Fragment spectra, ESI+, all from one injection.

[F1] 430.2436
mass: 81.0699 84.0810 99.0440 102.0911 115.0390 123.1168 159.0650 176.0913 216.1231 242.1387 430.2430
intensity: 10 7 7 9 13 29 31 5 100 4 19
annotation: [C6H9+] [C5H10N+] [C5H7O2+] [C5H12NO+] [C5H7O3+] [C9H15+] [C7H11O4+] [C7H14NO4+] [C10H18NO4+] - [C21H36NO8+ precursor]
Interpretation: Ion formula C21H36NO8+; adduct and structure open. Likely class: Carboxylic acids and derivatives. Elutes at 186 s.

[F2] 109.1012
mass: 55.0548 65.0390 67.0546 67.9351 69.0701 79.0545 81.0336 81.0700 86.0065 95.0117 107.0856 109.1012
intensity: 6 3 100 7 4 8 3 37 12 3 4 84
annotation: [C4H7+ loss of C4H6] - [C5H7+ loss of C3H6] - - [C6H7+ loss of C2H6] - [C6H9+ loss of C2H4] - - - [C8H13+ precursor]
Interpretation: Ion formula C8H13+; adduct and structure open. Elutes at 241 s.

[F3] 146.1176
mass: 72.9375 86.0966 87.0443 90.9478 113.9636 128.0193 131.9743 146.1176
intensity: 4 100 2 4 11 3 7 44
annotation: - [C5H12N+ loss of C2H4O2] - - - - - [C7H16NO2+ precursor]
Interpretation: Ion formula C7H16NO2+; adduct and structure open. Likely class: Carboxylic acids and derivatives. Elutes at 21 s.

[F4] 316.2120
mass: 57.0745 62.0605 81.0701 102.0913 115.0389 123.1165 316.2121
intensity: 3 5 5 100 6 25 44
annotation: - [C2H8NO+] [C6H9+] [C5H12NO+] [C5H7O3+] [C9H15+ loss of C7H15NO5] [C16H30NO5+ precursor]
Interpretation: Ion C16H30NO5+, likely [M+H]+ of C16H29NO5; structure open. Likely class: Fatty Acyls. Elutes at 116 s.
Structure candidates for C16H29NO5 [M+H]+, most likely first: COC(=O)CCC(=O)OCCN1C(C)(C)CC(O)CC1(C)C (0.11) | CC1(C)CC(OC(=O)CCCC(=O)O)CC(C)(C)N1CCO (in silico) (0.03) | COC(=O)CCC(=O)OC1CC(C)(C)N(CCO)C(C)(C)C1 (in silico) (0.03) | other (0.83)

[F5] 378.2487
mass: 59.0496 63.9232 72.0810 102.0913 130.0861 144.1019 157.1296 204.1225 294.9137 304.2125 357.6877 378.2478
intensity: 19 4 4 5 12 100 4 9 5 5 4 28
annotation: [C3H7O+] - - - - - - [C9H18NO4+ loss of C9H18O3] - [C15H30NO5+ loss of C3H6O2] - [C18H36NO7+ precursor]
Interpretation: Formula only (level 4): ion C18H36NO7+; adduct uncertain. Elutes at 163 s.

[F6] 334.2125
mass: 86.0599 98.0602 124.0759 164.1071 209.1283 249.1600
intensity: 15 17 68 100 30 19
annotation: [C4H8NO+] [C5H8NO+] [C7H10NO+] [C10H14NO+ loss of C8H14N2O2] [C11H17N2O2+ loss of C7H11NO] [C14H21N2O2+ loss of C4H7NO]
Interpretation: Ion C18H28N3O3+, likely [M+H]+ of C18H27N3O3; structure open. Elutes at 158 s.
Structure candidates for C18H27N3O3 [M+H]+, most likely first: O=C1CCCN1C=CCC(CCN1CCCC1=O)N1CCCC1=O (in silico) (0.07) | O=C1CCCN1C1CC(N2CCCC2=O)CC(N2CCCC2=O)C1 (in silico) (0.03) | other (0.90)

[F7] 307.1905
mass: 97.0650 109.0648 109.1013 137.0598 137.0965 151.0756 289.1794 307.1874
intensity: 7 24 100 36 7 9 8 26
annotation: [C6H9O+] [C7H9O+ loss of C11H18O3] [C8H13+ loss of C10H14O4] [C8H9O2+ loss of C10H18O2] [C9H13O+ loss of C9H14O3] [C9H11O2+ loss of C9H16O2] [C18H25O3+ loss of H2O] [C18H27O4+ precursor]
Interpretation: Ion formula C18H27O4+; adduct and structure open. Elutes at 240 s.

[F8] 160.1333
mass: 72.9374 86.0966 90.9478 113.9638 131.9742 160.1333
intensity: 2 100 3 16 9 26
annotation: - [C5H12N+ loss of C3H6O2] - - - [C8H18NO2+ precursor]
Interpretation: Ion formula C8H18NO2+; adduct and structure open. Elutes at 24 s.

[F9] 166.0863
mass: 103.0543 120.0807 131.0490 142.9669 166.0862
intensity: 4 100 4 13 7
annotation: [C8H7+ loss of CH5NO2] [C8H10N+ loss of CH2O2] - - [C9H12NO2+ precursor]
Interpretation: Ion formula C9H12NO2+; adduct and structure open. Elutes at 29 s.

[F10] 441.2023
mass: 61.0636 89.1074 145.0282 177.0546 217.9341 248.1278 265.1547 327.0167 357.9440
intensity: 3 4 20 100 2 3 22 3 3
annotation: - - [C9H5O2+] [C10H9O3+ feruloyl acylium] - - [C14H21N2O3+ loss of C10H8O3] - -
Interpretation: [M+H]+ of C24H28N2O6: Diferuloyl putrescine, COc1cc(C=CC(=O)NCCCCNC(=O)C=Cc2ccc(O)c(OC)c2)ccc1O. Likely class: Cinnamic acids and derivatives. Elutes at 228 s.
Structure candidates for C24H28N2O6 [M+H]+, most likely first: Diferuloyl putrescine, COc1cc(C=CC(=O)NCCCCNC(=O)C=Cc2ccc(O)c(OC)c2)ccc1O (0.94) | other (0.06)

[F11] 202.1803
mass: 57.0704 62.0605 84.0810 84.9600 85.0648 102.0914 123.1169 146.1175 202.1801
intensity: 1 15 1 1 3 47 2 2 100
annotation: - [C2H8NO+ loss of C9H16O] [C5H10N+ tetrahydropyridinium (piperidine type)] - [C5H9O+ loss of C6H15NO] [C5H12NO+ loss of C6H12O] [C9H15+ loss of C2H9NO2] [C7H16NO2+ loss of C4H8] [C11H24NO2+ precursor]
Interpretation: C11H23NO2, seen as [M+H]+. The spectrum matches 4-Hydroxy-1-(2-hydroxyethyl)-2,2,6,6-tetramethylpiperidine, CC1(C)CC(O)CC(C)(C)N1CCO (MSI level 2). Stereochemistry is not determined. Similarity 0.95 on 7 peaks. Elutes at 18 s.

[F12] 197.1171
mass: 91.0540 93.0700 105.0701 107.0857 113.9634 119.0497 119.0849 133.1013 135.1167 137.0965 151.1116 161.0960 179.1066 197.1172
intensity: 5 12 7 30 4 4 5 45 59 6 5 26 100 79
annotation: [C7H7+ loss of C4H10O3] [C7H9+ loss of C4H8O3] [C8H9+ loss of C3H8O3] [C8H11+ loss of C3H6O3] - [C8H7O+ loss of C3H10O2] [C9H11+ loss of C2H6O3] [C10H13+ loss of CH2O2 + H2O] [C10H15+ loss of CH2O3] [C9H13O+ loss of C2H4O2] [C10H15O+ loss of CH2O2] [C11H13O+ loss of 2 H2O] [C11H15O2+ loss of H2O] [C11H17O3+ precursor]
Interpretation: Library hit: Loliolide; C11H16O3; [M+H]+; CC1(C)CC(O)CC2(C)OC(=O)C=C12. A positional isomer or stereoisomer could give the same spectrum. (Benzofurans). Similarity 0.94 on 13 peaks. Elutes at 177 s.

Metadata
Source given for the study: environmental samples
Mass spectrometer: Q Exactive
Run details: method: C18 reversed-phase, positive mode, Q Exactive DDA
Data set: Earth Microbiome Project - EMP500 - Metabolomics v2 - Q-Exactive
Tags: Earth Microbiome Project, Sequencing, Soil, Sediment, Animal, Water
